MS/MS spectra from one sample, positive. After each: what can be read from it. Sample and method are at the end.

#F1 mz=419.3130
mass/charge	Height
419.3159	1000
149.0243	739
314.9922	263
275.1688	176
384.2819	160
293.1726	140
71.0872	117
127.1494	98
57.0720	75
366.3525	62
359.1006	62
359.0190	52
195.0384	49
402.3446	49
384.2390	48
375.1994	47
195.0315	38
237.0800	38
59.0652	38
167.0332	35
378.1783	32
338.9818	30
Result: Likely formula C26H42O4 ([M+H]+, ion C26H43O4+). Likely class: Benzene and substituted derivatives. Confidence 0.90. It comes off at 679 s.
Peak formulas, by exact mass: 419.3159 C26H43O4+ (precursor); 293.1726 C17H25O4+ (loss of C9H18); 167.0332 C8H7O4+; 149.0243 C8H5O3+; 127.1494 C9H19+; 71.0872 C5H11+
Ranked candidates for C26H42O4 [M+H]+: Diisononyl phthalate, CC(C)CCCCCCOC(=O)c1ccccc1C(=O)OCCCCCCC(C)C: 17%; bis(3,4,4-trimethylhexyl) benzene-1,2-dicarboxylate, CCC(C)(C)C(C)CCOC(=O)c1ccccc1C(=O)OCCC(C)C(C)(C)CC: 11%; bis(3,4,5-trimethylhexyl) benzene-1,2-dicarboxylate, CC(C)C(C)C(C)CCOC(=O)c1ccccc1C(=O)OCCC(C)C(C)C(C)C: 6%; bis(4,6-dimethylheptyl) benzene-1,2-dicarboxylate, CC(C)CC(C)CCCOC(=O)c1ccccc1C(=O)OCCCC(C)CC(C)C: 5%; CC(C)CCCCCCOC(=O)c1ccccc1C(=O)OCCC(C)CC(C)(C)C: 5%; not listed: 56%

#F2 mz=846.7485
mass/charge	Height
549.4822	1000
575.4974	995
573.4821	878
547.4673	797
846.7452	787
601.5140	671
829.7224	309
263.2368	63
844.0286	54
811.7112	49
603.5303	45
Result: Level 4: C53H100NO6+. It comes off at 610 s.
Peak formulas, by exact mass: 829.7224 C53H97O6+ (loss of NH3); 603.5303 C39H71O4+; 263.2368 C18H31O+

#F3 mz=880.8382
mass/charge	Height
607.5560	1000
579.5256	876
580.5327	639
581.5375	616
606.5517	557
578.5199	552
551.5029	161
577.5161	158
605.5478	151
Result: Formula only (level 4): ion C55H110NO6+; adduct uncertain. It comes off at 653 s.
Peak formulas, by exact mass: 580.5327 C36H70NO4+; 551.5029 C35H67O4+

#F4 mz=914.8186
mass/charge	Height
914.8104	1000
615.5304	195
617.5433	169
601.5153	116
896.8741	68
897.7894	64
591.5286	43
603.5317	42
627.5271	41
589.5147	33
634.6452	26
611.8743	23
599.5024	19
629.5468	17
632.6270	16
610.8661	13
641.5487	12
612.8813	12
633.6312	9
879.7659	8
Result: The ion is C58H108NO6+. Likely class: Glycerolipids. Confidence 0.99. It comes off at 636 s.
Peak formulas, by exact mass: 914.8104 C58H108NO6+ (precursor); 897.7894 C58H105O6+ (loss of NH3); 641.5487 C42H73O4+; 633.6312 C46H81+; 629.5468 C41H73O4+; 615.5304 C40H71O4+; 603.5317 C39H71O4+; 601.5153 C39H69O4+; 599.5024 C39H67O4+; 589.5147 C38H69O4+

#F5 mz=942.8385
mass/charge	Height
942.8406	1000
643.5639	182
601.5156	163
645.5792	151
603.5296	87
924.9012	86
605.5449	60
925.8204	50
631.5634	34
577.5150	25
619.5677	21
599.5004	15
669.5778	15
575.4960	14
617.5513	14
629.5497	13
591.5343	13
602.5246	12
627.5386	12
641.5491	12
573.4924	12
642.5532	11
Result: The ion is C60H112NO6+. Likely class: Glycerolipids. Confidence 0.97. It comes off at 652 s.
Peak formulas, by exact mass: 942.8406 C60H112NO6+ (precursor); 925.8204 C60H109O6+ (loss of NH3); 669.5778 C44H77O4+; 645.5792 C42H77O4+; 643.5639 C42H75O4+; 642.5532 C41H72NO4+; 641.5491 C42H73O4+; 631.5634 C41H75O4+; 629.5497 C41H73O4+; 627.5386 C41H71O4+; 619.5677 C40H75O4+; 617.5513 C40H73O4+; 601.5156 C39H69O4+; 599.5004 C39H67O4+; 591.5343 C38H71O4+; 577.5150 C37H69O4+; 573.4924 C37H65O4+

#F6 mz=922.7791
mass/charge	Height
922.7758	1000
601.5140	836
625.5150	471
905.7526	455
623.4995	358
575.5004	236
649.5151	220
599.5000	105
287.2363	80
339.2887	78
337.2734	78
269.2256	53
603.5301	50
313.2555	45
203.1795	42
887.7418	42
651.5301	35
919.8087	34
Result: The ion is best explained as C59H104NO6+. It comes off at 613 s.
Peak formulas, by exact mass: 651.5301 C43H71O4+; 649.5151 C43H69O4+; 625.5150 C41H69O4+; 623.4995 C41H67O4+; 603.5301 C39H71O4+; 599.5000 C39H67O4+; 575.5004 C37H67O4+; 339.2887 C21H39O3+; 337.2734 C21H37O3+; 313.2555 C22H33O+; 287.2363 C20H31O+; 269.2256 C20H29+; 203.1795 C15H23+

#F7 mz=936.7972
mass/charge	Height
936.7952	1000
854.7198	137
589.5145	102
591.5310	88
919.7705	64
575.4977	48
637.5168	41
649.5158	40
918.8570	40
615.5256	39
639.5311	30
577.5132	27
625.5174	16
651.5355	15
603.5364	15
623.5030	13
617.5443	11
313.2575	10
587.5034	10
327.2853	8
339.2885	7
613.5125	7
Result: The ion is C60H106NO6+. Likely class: Glycerolipids. Confidence 0.99. It comes off at 624 s.
Peak formulas, by exact mass: 936.7952 C60H106NO6+ (precursor); 919.7705 C60H103O6+ (loss of NH3); 854.7198 C54H96NO6+ (loss of C6H10); 651.5355 C43H71O4+; 649.5158 C43H69O4+; 639.5311 C42H71O4+; 637.5168 C42H69O4+; 625.5174 C41H69O4+; 623.5030 C41H67O4+; 603.5364 C39H71O4+; 591.5310 C38H71O4+; 589.5145 C38H69O4+; 587.5034 C38H67O4+; 339.2885 C21H39O3+

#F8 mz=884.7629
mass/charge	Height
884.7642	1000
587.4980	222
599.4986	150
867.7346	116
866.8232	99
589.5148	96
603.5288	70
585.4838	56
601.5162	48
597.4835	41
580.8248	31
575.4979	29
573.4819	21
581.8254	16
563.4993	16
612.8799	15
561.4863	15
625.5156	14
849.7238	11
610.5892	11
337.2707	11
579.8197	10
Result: The ion is C56H102NO6+. Likely class: Glycerolipids. Confidence 0.99. It comes off at 613 s.
Peak formulas, by exact mass: 884.7642 C56H102NO6+ (precursor); 625.5156 C41H69O4+; 610.5892 C42H76NO+; 601.5162 C39H69O4+; 599.4986 C39H67O4+; 597.4835 C39H65O4+; 589.5148 C38H69O4+; 585.4838 C38H65O4+; 563.4993 C36H67O4+; 561.4863 C36H65O4+

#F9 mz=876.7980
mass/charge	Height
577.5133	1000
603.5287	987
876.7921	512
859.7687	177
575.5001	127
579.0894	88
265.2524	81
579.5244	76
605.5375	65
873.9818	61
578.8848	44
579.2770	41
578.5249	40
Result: Level 4: C55H106NO6+. It comes off at 638 s.
Peak formulas, by exact mass: 575.5001 C37H67O4+; 265.2524 C18H33O+

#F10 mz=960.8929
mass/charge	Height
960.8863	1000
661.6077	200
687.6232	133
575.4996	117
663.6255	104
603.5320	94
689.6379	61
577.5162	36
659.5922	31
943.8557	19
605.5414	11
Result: Precursor ion composition C61H118NO6+; no structure assigned. It comes off at 683 s.
Peak formulas, by exact mass: 687.6232 C45H83O4+; 663.6255 C43H83O4+; 661.6077 C43H81O4+; 659.5922 C43H79O4+; 603.5320 C39H71O4+; 577.5162 C37H69O4+; 575.4996 C37H67O4+

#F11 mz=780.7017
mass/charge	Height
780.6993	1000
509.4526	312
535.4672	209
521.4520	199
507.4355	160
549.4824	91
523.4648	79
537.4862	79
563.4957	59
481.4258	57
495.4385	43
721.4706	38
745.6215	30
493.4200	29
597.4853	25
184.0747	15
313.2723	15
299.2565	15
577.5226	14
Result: Precursor ion composition C48H94NO6+; no structure assigned. It comes off at 599 s.
Peak formulas, by exact mass: 577.5226 C37H69O4+; 537.4862 C34H65O4+; 509.4526 C32H61O4+; 495.4385 C31H59O4+; 481.4258 C30H57O4+; 313.2723 C19H37O3+; 299.2565 C18H35O3+; 184.0747 C12H10NO+

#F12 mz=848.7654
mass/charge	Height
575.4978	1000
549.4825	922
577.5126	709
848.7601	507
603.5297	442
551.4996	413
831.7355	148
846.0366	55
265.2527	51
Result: Precursor ion composition C53H102NO6+; no structure assigned. It comes off at 623 s.
Peak formulas, by exact mass: 551.4996 C35H67O4+; 265.2527 C18H33O+

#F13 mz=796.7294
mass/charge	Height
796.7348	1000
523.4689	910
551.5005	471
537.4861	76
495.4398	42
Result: Likely formula C49H94O6 ([M+NH4]+, ion C49H98NO6+). Likely class: Glycerolipids. Confidence 0.97. It comes off at 622 s.
Peak formulas, by exact mass: 796.7348 C49H98NO6+ (precursor); 551.5005 C35H67O4+; 537.4861 C34H65O4+; 523.4689 C33H63O4+; 495.4398 C31H59O4+

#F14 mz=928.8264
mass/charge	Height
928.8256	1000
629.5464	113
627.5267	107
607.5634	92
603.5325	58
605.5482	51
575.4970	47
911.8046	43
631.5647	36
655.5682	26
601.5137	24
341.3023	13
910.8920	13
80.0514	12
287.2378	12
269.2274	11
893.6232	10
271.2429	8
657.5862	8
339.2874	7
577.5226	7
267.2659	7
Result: The ion is C59H110NO6+. Likely class: Glycerolipids. Confidence 1.00. It comes off at 655 s.
Peak formulas, by exact mass: 928.8256 C59H110NO6+ (precursor); 911.8046 C59H107O6+ (loss of NH3); 657.5862 C43H77O4+; 655.5682 C43H75O4+; 631.5647 C41H75O4+; 629.5464 C41H73O4+; 607.5634 C39H75O4+; 605.5482 C39H73O4+; 603.5325 C39H71O4+; 577.5226 C37H69O4+; 341.3023 C21H41O3+; 339.2874 C21H39O3+; 287.2378 C20H31O+; 271.2429 C20H31+; 269.2274 C20H29+

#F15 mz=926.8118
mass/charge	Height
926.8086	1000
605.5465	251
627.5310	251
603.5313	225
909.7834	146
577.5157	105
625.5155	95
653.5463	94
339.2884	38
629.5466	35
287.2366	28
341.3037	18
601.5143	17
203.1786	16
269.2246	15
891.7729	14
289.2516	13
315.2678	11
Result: Level 4: C59H108NO6+. It comes off at 636 s.
Peak formulas, by exact mass: 653.5463 C43H73O4+; 629.5466 C41H73O4+; 627.5310 C41H71O4+; 625.5155 C41H69O4+; 605.5465 C39H73O4+; 603.5313 C39H71O4+; 601.5143 C39H69O4+; 577.5157 C37H69O4+; 341.3037 C21H41O3+; 339.2884 C21H39O3+; 315.2678 C22H35O+; 289.2516 C20H33O+; 287.2366 C20H31O+; 269.2246 C20H29+; 203.1786 C15H23+

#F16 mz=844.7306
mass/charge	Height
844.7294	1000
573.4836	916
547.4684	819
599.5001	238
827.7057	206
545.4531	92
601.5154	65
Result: The ion is best explained as C53H98NO6+. It comes off at 597 s.
Peak formulas, by exact mass: 601.5154 C39H69O4+; 599.5001 C39H67O4+; 573.4836 C37H65O4+; 547.4684 C35H63O4+; 545.4531 C35H61O4+

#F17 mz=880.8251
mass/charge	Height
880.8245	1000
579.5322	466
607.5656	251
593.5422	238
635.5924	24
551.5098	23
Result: Precursor ion composition C55H110NO6+; no structure assigned. It comes off at 667 s.
Peak formulas, by exact mass: 635.5924 C41H79O4+; 607.5656 C39H75O4+; 579.5322 C37H71O4+; 551.5098 C35H67O4+

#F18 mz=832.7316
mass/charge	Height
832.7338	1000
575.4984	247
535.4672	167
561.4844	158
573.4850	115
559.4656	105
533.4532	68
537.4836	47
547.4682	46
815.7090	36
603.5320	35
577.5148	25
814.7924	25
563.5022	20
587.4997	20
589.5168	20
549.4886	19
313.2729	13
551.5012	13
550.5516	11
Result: The ion is C52H98NO6+. Likely class: Glycerolipids. Confidence 1.00. It comes off at 608 s.
Peak formulas, by exact mass: 832.7338 C52H98NO6+ (precursor); 815.7090 C52H95O6+ (loss of NH3); 603.5320 C39H71O4+; 589.5168 C38H69O4+; 587.4997 C38H67O4+; 577.5148 C37H69O4+; 573.4850 C37H65O4+; 563.5022 C36H67O4+; 561.4844 C36H65O4+; 551.5012 C35H67O4+; 549.4886 C35H65O4+; 547.4682 C35H63O4+; 537.4836 C34H65O4+; 533.4532 C34H61O4+; 313.2729 C19H37O3+

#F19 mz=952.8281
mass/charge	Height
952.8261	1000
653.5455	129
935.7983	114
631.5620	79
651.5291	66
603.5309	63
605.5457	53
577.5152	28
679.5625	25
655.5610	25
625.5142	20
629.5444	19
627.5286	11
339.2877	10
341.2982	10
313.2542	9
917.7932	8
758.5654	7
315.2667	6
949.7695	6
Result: The ion is C61H110NO6+. Likely class: Glycerolipids. Confidence 1.00. It comes off at 639 s.
Peak formulas, by exact mass: 952.8261 C61H110NO6+ (precursor); 917.7932 C61H105O5+ (loss of H2O + NH3); 679.5625 C45H75O4+; 655.5610 C43H75O4+; 653.5455 C43H73O4+; 631.5620 C41H75O4+; 625.5142 C41H69O4+; 605.5457 C39H73O4+; 603.5309 C39H71O4+; 577.5152 C37H69O4+; 339.2877 C21H39O3+; 315.2667 C22H35O+; 313.2542 C22H33O+

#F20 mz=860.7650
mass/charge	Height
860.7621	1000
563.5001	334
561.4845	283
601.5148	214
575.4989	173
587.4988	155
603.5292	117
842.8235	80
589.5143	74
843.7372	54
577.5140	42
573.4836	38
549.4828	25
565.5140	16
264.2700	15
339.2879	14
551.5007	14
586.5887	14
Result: Level 4: C54H102NO6+. It comes off at 623 s.
Peak formulas, by exact mass: 601.5148 C39H69O4+; 587.4988 C38H67O4+; 586.5887 C40H76NO+; 575.4989 C37H67O4+; 573.4836 C37H65O4+; 563.5001 C36H67O4+; 561.4845 C36H65O4+; 551.5007 C35H67O4+; 339.2879 C21H39O3+; 264.2700 C18H34N+

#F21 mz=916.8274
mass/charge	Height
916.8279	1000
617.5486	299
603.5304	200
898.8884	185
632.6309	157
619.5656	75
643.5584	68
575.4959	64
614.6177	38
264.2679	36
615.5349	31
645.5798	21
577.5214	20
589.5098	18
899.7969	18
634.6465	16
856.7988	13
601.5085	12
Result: The ion is C58H110NO6+. Likely class: Glycerolipids. Confidence 0.98. It comes off at 654 s.
Peak formulas, by exact mass: 916.8279 C58H110NO6+ (precursor); 645.5798 C42H77O4+; 634.6465 C42H84NO2+; 632.6309 C42H82NO2+; 619.5656 C40H75O4+; 617.5486 C40H73O4+; 615.5349 C40H71O4+; 603.5304 C39H71O4+; 577.5214 C37H69O4+; 264.2679 C18H34N+

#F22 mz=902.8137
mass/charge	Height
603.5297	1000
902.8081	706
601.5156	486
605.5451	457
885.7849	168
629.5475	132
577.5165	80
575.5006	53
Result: Precursor ion composition C57H108NO6+; no structure assigned. It comes off at 641 s.
Peak formulas, by exact mass: 885.7849 C57H105O6+ (loss of NH3); 629.5475 C41H73O4+; 601.5156 C39H69O4+; 577.5165 C37H69O4+; 575.5006 C37H67O4+

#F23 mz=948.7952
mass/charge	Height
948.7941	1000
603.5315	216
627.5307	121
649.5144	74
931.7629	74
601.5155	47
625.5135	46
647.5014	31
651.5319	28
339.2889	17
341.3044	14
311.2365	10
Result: The ion is C61H106NO6+. Likely class: Glycerolipids. Confidence 1.00. It comes off at 624 s.
Peak formulas, by exact mass: 948.7941 C61H106NO6+ (precursor); 651.5319 C43H71O4+; 649.5144 C43H69O4+; 647.5014 C43H67O4+; 627.5307 C41H71O4+; 603.5315 C39H71O4+; 601.5155 C39H69O4+; 341.3044 C21H41O3+; 339.2889 C21H39O3+; 311.2365 C22H31O+

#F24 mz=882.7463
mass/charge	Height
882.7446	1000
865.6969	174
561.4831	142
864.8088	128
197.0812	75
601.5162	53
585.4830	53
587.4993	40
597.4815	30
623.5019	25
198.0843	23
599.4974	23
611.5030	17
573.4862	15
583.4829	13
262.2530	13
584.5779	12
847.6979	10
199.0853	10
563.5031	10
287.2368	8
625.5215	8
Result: Level 4: C56H100NO6+. It comes off at 603 s.
Peak formulas, by exact mass: 625.5215 C41H69O4+; 623.5019 C41H67O4+; 611.5030 C40H67O4+; 601.5162 C39H69O4+; 587.4993 C38H67O4+; 584.5779 C40H74NO+; 573.4862 C37H65O4+; 563.5031 C36H67O4+; 287.2368 C20H31O+; 262.2530 C18H32N+; 197.0812 C10H13O4+

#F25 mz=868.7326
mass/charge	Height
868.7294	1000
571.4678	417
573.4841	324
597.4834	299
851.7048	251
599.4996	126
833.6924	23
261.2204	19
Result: The ion is best explained as C55H98NO6+. It comes off at 590 s.
Peak formulas, by exact mass: 599.4996 C39H67O4+; 597.4834 C39H65O4+; 573.4841 C37H65O4+; 571.4678 C37H63O4+; 261.2204 C18H29O+

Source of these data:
Species: Homo sapiens
Clinical group: stopped therapy within 6 months due to arthralgia
Material: serum
Treatment: aromatase inhibitor therapy
Method: positive mode
Time: 3 months
Project: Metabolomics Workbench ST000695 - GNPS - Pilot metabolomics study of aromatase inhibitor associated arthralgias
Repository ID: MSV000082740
